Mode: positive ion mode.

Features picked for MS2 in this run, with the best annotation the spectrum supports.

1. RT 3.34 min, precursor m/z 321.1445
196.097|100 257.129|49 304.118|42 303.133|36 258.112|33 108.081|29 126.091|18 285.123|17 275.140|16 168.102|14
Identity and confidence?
Best ion formula, uncertain: C16H21N2O5+.
Assigned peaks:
m/z 304.118 C16H18NO5+ (NH3 lost)
m/z 303.133 C16H19N2O4+ (H2O lost)
m/z 285.123 C16H17N2O3+ (2 H2O lost)
m/z 275.140 C15H19N2O3+ (CH2O2 lost)
m/z 258.112 C15H16NO3+ (CH5NO2 lost)
m/z 257.129 C15H17N2O2+ (CH2O2 + H2O lost)
m/z 196.097 C10H14NO3+
m/z 168.102 C9H14NO2+
m/z 126.091 C7H12NO+
m/z 108.081 C7H10N+

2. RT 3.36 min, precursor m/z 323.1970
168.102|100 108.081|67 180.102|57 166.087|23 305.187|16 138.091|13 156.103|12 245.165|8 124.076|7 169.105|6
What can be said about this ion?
Best ion formula, uncertain: C17H27N2O4+.
Assigned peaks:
m/z 305.187 C17H25N2O3+ (H2O lost)
m/z 245.165 C15H21N2O+ (C2H6O3 lost)
m/z 180.102 C10H14NO2+
m/z 168.102 C9H14NO2+
m/z 166.087 C9H12NO2+
m/z 156.103 C8H14NO2+
m/z 138.091 C8H12NO+
m/z 124.076 C7H10NO+
m/z 108.081 C7H10N+

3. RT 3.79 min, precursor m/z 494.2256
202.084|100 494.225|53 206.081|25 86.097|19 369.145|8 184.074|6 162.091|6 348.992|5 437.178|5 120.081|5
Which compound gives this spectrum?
The ion is C25H33N3NaO6+. This ion alone may not settle the call.
Assigned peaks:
m/z 494.225 precursor
m/z 206.081 C11H12NO3+
m/z 202.084 C10H13NNaO2+
m/z 184.074 C10H11NNaO+
m/z 162.091 C10H12NO+
m/z 120.081 C8H10N+
m/z 86.097 C5H12N+

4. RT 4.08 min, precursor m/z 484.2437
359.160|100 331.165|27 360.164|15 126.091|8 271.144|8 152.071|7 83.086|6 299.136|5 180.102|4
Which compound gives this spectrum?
The ion is C26H34N3O6+.
Assigned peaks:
m/z 359.160 C19H23N2O5+
m/z 331.165 C18H23N2O4+
m/z 271.144 C16H19N2O2+
m/z 180.102 C10H14NO2+
m/z 152.071 C8H10NO2+
m/z 126.091 C7H12NO+
m/z 83.086 C6H11+

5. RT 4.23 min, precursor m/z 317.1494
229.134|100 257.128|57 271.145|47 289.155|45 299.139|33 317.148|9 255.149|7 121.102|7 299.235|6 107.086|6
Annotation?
C17H21N2O4+; most likely C17H20N2O4 as [M+H]+. No structure assigned. Class: Tetrapyrroles and derivatives.
Assigned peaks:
m/z 317.148 precursor
m/z 299.139 C17H19N2O3+ (H2O lost)
m/z 289.155 C16H21N2O3+ (CO lost)
m/z 271.145 C16H19N2O2+ (CH2O2 lost)
m/z 257.128 C15H17N2O2+ (C2H4O2 lost)
m/z 255.149 C16H19N2O+ (CH2O3 lost)
m/z 229.134 C14H17N2O+ (C3H4O3 lost)
m/z 121.102 C9H13+
m/z 107.086 C8H11+
Ranked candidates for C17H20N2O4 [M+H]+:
11% CCC1=C(C)C(=O)NC1=Cc1[nH]c(C=O)c(CCC(=O)O)c1C (in silico)
5% CCC1=C(C)C(=Cc2[nH]c(C=O)c(CCC(=O)O)c2C)NC1=O (in silico)
84% something else

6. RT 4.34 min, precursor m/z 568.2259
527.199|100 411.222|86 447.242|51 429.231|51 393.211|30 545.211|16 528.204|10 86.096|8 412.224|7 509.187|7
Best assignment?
Unassigned.

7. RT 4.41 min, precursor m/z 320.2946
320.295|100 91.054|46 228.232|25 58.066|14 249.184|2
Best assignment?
C21H38NO+; most likely C21H38NO as [M]+. No structure assigned. Class: Benzene and substituted derivatives.
Assigned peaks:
m/z 320.295 precursor
m/z 228.232 C14H30NO+ (C7H8 lost)
m/z 91.054 C7H7+
m/z 58.066 C3H8N+
Ranked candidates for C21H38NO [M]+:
49% benzyl-(12-hydroxydodecyl)-dimethylazanium, C[N+](C)(CCCCCCCCCCCCO)Cc1ccccc1
8% benzyl-(11-hydroxydodecyl)-dimethylazanium, CC(O)CCCCCCCCCC[N+](C)(C)Cc1ccccc1
5% benzyl-(2-hydroxydodecyl)-dimethylazanium, CCCCCCCCCCC(O)C[N+](C)(C)Cc1ccccc1
38% something else

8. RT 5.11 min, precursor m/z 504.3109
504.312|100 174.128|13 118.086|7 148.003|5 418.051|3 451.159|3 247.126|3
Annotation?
C27H47NNaO4S+; most likely C27H47NO4S as [M+Na]+. No structure assigned. This ion alone may not settle the call.
Assigned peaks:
m/z 504.312 precursor
m/z 174.128 C12H16N+
m/z 118.086 C5H12NO2+
